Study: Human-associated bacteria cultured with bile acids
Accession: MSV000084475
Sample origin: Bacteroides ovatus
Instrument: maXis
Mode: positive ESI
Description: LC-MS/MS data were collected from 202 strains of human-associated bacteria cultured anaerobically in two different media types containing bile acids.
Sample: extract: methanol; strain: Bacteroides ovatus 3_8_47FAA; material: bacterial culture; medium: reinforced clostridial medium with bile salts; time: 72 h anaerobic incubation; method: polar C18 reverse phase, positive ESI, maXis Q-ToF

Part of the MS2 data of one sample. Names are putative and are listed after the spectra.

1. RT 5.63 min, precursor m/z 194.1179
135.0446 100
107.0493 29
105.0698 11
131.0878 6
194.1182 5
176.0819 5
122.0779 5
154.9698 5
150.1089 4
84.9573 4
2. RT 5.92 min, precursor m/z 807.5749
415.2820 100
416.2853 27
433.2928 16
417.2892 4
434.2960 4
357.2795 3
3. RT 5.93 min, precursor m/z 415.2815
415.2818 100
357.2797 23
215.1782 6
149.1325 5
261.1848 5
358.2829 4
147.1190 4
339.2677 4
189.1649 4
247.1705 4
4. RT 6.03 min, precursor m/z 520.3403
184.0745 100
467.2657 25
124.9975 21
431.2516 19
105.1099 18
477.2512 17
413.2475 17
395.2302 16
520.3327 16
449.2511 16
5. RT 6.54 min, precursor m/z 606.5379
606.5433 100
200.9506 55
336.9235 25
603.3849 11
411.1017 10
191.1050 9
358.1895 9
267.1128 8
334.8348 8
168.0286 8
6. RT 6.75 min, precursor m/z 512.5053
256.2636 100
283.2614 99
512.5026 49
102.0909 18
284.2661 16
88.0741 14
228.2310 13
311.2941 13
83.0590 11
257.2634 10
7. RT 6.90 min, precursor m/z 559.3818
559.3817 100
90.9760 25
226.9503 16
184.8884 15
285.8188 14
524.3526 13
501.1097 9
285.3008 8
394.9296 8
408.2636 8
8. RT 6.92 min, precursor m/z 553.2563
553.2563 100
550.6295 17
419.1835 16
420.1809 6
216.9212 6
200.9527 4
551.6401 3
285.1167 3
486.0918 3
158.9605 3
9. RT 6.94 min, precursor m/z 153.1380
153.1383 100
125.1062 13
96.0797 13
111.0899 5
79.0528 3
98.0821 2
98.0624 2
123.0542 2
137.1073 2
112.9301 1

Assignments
1 (194.1179): Ion formula C11H16NO2+; adduct and structure open.
Peak formulas, by exact mass: m/z 194.1182 precursor | m/z 135.0446 C8H7O2+ (C3H9N lost) | m/z 107.0493 C7H7O+ (C4H9NO lost) | m/z 105.0698 C8H9+ (C3H7NO2 lost)
2 (807.5749): Ion formula C48H80NaO8+; adduct and structure open. Confidence 0.97.
3 (415.2815): Ion formula C24H40NaO4+; adduct and structure open. Confidence 1.00.
Peak formulas, by exact mass: m/z 415.2818 precursor | m/z 357.2797 C24H37O2+ (H3NaO2 lost) | m/z 261.1848 C17H25O2+ | m/z 247.1705 C16H23O2+ | m/z 149.1325 C11H17+
4 (520.3403): Lipid: LPC 18:2 (C26H50NO7P, [M+H]+). Double-bond position and branching are not determined.
Peak formulas, by exact mass: m/z 520.3327 precursor | m/z 431.2516 C22H40O6P+ (C4H11NO lost) | m/z 184.0745 C12H10NO+
5 (606.5379): Unassigned.
6 (512.5053): Ion formula C32H66NO3+; adduct and structure open.
Peak formulas, by exact mass: m/z 512.5026 precursor | m/z 311.2941 C20H39O2+ | m/z 283.2614 C18H35O2+ | m/z 256.2636 C16H34NO+ | m/z 228.2310 C14H30NO+ | m/z 102.0909 C5H12NO+
7 (559.3818): Unassigned.
8 (553.2563): No annotation.
9 (153.1380): Ion formula C9H17N2+; adduct and structure open. Confidence 1.00.
Peak formulas, by exact mass: m/z 153.1383 precursor | m/z 137.1073 C8H13N2+ (CH4 lost) | m/z 125.1062 C7H13N2+ (C2H4 lost) | m/z 96.0797 C6H10N+ (C3H7N lost) | m/z 79.0528 C6H7+ (C3H10N2 lost)
